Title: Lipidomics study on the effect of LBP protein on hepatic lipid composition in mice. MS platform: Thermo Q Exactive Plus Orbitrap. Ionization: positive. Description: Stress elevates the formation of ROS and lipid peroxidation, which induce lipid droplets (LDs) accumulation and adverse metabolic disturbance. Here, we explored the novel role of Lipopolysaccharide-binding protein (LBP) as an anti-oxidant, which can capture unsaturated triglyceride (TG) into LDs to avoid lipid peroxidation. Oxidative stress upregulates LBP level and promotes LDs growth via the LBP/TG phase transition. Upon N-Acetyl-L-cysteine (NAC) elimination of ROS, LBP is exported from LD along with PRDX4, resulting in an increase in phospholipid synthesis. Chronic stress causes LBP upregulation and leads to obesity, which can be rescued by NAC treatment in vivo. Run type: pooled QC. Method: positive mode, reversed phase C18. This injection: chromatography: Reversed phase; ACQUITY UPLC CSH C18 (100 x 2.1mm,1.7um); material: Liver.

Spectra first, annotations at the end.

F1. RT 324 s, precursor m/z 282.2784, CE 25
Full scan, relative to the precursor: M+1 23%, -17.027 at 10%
81.0704|70(C6H9+) 83.0858|129(C6H11+) 85.1016|47(C6H13+) 95.0855|140(C7H11+) 97.1013|155(C7H13+) 100.0757|65(C5H10NO+) 109.1012|68(C8H13+) 111.0805|51(C7H11O+) 111.1165|119(C8H15+) 114.0914|90(C6H12NO+) 128.1074|46(C7H14NO+) 135.1166|104(C10H15+) 142.1220|56(C8H16NO+) 149.1321|97(C11H17+) 214.0065|71 247.2418|227(C18H31+ (H2O + NH3 lost)) 265.2534|195(C18H33O+ (NH3 lost)) 282.2781|999(C18H36NO+ precursor)
F2. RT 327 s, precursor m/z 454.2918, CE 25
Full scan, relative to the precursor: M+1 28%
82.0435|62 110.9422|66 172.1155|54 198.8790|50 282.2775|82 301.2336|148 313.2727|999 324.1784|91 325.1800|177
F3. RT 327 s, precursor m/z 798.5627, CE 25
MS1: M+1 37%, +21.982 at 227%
86.0965|46(C5H12N+) 184.0728|999(C5H15NO4P+) 313.2738|35 639.4957|25 780.5358|33 798.5605|92(C44H81NO9P+ precursor)
F4. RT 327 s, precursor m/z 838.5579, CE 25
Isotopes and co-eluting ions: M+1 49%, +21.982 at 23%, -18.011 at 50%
86.0968|51(C5H12N+) 124.9996|27 184.0729|999(C5H15NO4P+) 792.5186|20
F5. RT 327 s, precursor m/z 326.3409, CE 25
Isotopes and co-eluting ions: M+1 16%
118.0389|13 136.1463|13 270.2785|30(C17H36NO+ (C4H8 lost)) 284.2940|45(C18H38NO+ (C3H6 lost)) 301.2129|32 326.3405|999(C21H44NO+ precursor)
F6. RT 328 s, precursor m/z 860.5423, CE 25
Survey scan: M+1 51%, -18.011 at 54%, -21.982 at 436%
86.0968|375(C5H12N+) 146.9818|265(C2H5NaO4P+) 162.9556|76 168.0629|77(C6H11NNaO3+) 184.0727|820 301.2003|65 301.2370|144(C17H33O4+) 304.0915|98(C10H20NNaO6P+) 359.2572|71 387.2865|79(C23H40NaO3+) 441.2301|60 631.4320|749 659.4675|250 677.4730|999 755.4246|654 801.4530|565 814.4951|471 842.5693|103
F7. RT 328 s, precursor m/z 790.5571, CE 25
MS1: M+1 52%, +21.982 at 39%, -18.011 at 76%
86.0969|45(C5H12N+) 184.0729|999(C5H15NO4P+) 790.5531|26(C42H81NO10P+ precursor)
F8. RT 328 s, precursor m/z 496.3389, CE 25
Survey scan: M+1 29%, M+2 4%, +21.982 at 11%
86.0967|57(C5H12N+) 104.1071|684(C5H14NO+) 133.0861|21 184.0729|999(C5H15NO4P+) 258.1096|21 313.2729|30 478.3279|155(C24H49NO6P+ (H2O lost)) 496.3384|461(C24H51NO7P+ precursor)
F9. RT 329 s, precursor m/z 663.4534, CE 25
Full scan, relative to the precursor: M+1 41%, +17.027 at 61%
184.0730|21 383.1408|33(C22H24O4P+) 439.2022|213(C26H32O4P+) 495.2646|999(C30H40O4P+) 551.3271|663(C34H48O4P+) 607.3900|405(C38H56O4P+ (C4H8 lost)) 663.4629|127(C42H64O4P+ precursor)
F10. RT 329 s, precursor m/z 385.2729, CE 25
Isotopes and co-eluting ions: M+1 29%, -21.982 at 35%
79.0546|313(C6H7+) 81.0702|356(C6H9+) 91.0546|427(C7H7+) 93.0701|465(C7H9+) 95.0858|289(C7H11+) 105.0701|270(C8H9+) 107.0855|193(C8H11+) 117.0694|175(C9H9+) 119.0856|297(C9H11+) 121.1013|138(C9H13+) 129.0699|95(C10H9+) 131.0854|193(C10H11+) 133.1009|188(C10H13+) 143.0853|99(C11H11+) 145.1012|173(C11H13+) 147.1166|103(C11H15+) 159.1169|109(C12H15+) 385.2728|999(C25H37O3+ precursor)
F11. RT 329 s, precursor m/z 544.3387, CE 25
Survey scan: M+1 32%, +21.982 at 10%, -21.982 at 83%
86.0968|47(C5H12N+) 104.1071|110(C5H14NO+) 184.0729|999(C5H15NO4P+) 301.2401|25 485.2625|54 526.3283|27
F12. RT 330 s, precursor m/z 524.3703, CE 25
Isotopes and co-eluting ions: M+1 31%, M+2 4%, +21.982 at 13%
86.0967|59(C5H12N+) 104.1071|732(C5H14NO+) 184.0729|999(C5H15NO4P+) 258.1085|24 341.3035|22 506.3598|136(C26H53NO6P+ (H2O lost)) 524.3690|470(C26H55NO7P+ precursor)
F13. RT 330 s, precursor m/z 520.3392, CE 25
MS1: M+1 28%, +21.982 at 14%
86.0966|30 89.0599|24 104.1071|100(C5H14NO+) 184.0730|999(C5H15NO4P+) 226.8121|25 502.3258|33 520.3373|66(C26H51NO7P+ precursor)
F14. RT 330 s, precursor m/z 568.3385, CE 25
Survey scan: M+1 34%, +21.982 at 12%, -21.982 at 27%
86.0968|48(C5H12N+) 104.1071|90(C5H14NO+) 116.0530|28 184.0729|999(C5H15NO4P+) 550.3264|23
F15. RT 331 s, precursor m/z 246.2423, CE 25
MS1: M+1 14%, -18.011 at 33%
100.0757|24(C5H10NO+) 106.0863|16(C4H12NO2+) 110.9471|13 124.8302|15 228.2316|30(C14H30NO+ (H2O lost)) 246.2421|999(C14H32NO2+ precursor)
F16. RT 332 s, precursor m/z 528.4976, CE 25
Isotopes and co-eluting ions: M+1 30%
75.9221|10 112.0871|14 115.1532|10 132.1194|19 132.1290|12 228.2319|218(C14H30NO+) 256.2661|11 280.7946|9 283.2307|9 283.2641|23(C18H35O2+) 387.2854|16 462.1690|10 510.4894|33(C32H64NO3+ (H2O lost)) 528.4976|999(C32H66NO4+ precursor)
F17. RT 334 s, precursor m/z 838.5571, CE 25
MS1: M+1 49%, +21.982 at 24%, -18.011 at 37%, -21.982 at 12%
86.0968|57(C5H12N+) 124.9997|27 184.0730|999(C5H15NO4P+)
F18. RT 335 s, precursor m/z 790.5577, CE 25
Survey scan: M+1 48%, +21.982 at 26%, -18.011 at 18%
86.0968|46(C5H12N+) 124.9997|22 184.0730|999(C5H15NO4P+) 702.4708|23 756.5526|30
F19. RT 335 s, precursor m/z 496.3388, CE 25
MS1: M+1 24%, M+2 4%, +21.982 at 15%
86.0967|52(C5H12N+) 104.1071|685(C5H14NO+) 184.0729|999(C5H15NO4P+) 313.2724|27 478.3281|134(C24H49NO6P+ (H2O lost)) 496.3388|405(C24H51NO7P+ precursor)
F20. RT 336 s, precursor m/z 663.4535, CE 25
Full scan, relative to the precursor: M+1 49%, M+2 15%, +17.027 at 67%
383.1404|30(C22H24O4P+) 439.2022|230(C26H32O4P+) 495.2650|999(C30H40O4P+) 551.3274|759(C34H48O4P+) 607.3902|418(C38H56O4P+ (C4H8 lost)) 663.4542|149(C42H64O4P+ precursor)

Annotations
F1 (282.2784): C18H35NO, [M+H]+: FA 18:1 amide or an isomer (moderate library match). (fatty acid amide)
F2 (454.2918): lysophosphatidylethanolamine; LPE 16:0; C21H44NO7P; [M+H]+. The spectrum gives chain length, not branching or attachment site.
F3 (798.5627): Lipid PC 36:4;O (C44H80NO9P, [M+H]+); chains and positions are not fixed.
F4 (838.5579): Composition C46H81NO10P+; not identified further. Class: Glycerophospholipids.
F5 (326.3409): Composition C21H44NO+; not identified further.
Possible structures for C21H43NO [M+H]+ (probability): N-propan-2-yloctadecanamide, CCCCCCCCCCCCCCCCCC(=O)NC(C)C, p=11% | N-butyl-N-propyltetradecanamide, CCCCCCCCCCCCCC(=O)N(CCC)CCCC, p=3% | something else, p=86%
F6 (860.5423): Composition C46H80NNaO10P+; not identified further. Class: Glycerophospholipids. This ion alone may not settle the call.
F7 (790.5571): C42H81NO10P+; most likely C42H80NO10P as [M+H]+. No structure assigned.
F8 (496.3389): Fragments are those of a lysophosphatidylcholine. Mass fits LPC 16:0, C24H50NO7P, as [M+H]+.
F9 (663.4534): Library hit: Tris(2,4-di-tert-butylphenyl)phosphate; C42H63O4P; [M+H]+; CC(C)(C)c1ccc(OP(=O)(Oc2ccc(C(C)(C)C)cc2C(C)(C)C)Oc2ccc(C(C)(C)C)cc2C(C)(C)C)c(C(C)(C)C)c1. (Organic phosphoric acids and derivatives)
F10 (385.2729): Composition C25H37O3+; not identified further.
F11 (544.3387): Level 3: LPC 20:4 | C28H50NO7P | [M+H]+.
F12 (524.3703): Level 3: LPC 18:0 | C26H54NO7P | [M+H]+.
F13 (520.3392): lysophosphatidylcholine; LPC 18:2; C26H50NO7P; [M+H]+. The chain is known only by its carbons and double bonds.
F14 (568.3385): [M+H]+ of LPC 22:6, C30H50NO7P (rule-based lipid annotation).
F15 (246.2423): Composition C14H32NO2+; not identified further.
Possible structures for C14H28O2 [M+NH4]+ (probability): Myristic acid, CCCCCCCCCCCCCC(=O)O, p=27% | something else, p=73%
F16 (528.4976): Composition C32H66NO4+; not identified further.
F17 (838.5571): Composition C46H81NO10P+; not identified further.
F18 (790.5577): C42H81NO10P+; most likely C42H80NO10P as [M+H]+. No structure assigned.
F19 (496.3388): Fragments are those of a lysophosphatidylcholine. Mass fits LPC 16:0, C24H50NO7P, as [M+H]+.
F20 (663.4535): Putatively Tris(2,4-di-tert-butylphenyl)phosphate (C42H63O4P, [M+H]+): CC(C)(C)c1ccc(OP(=O)(Oc2ccc(C(C)(C)C)cc2C(C)(C)C)Oc2ccc(C(C)(C)C)cc2C(C)(C)C)c(C(C)(C)C)c1
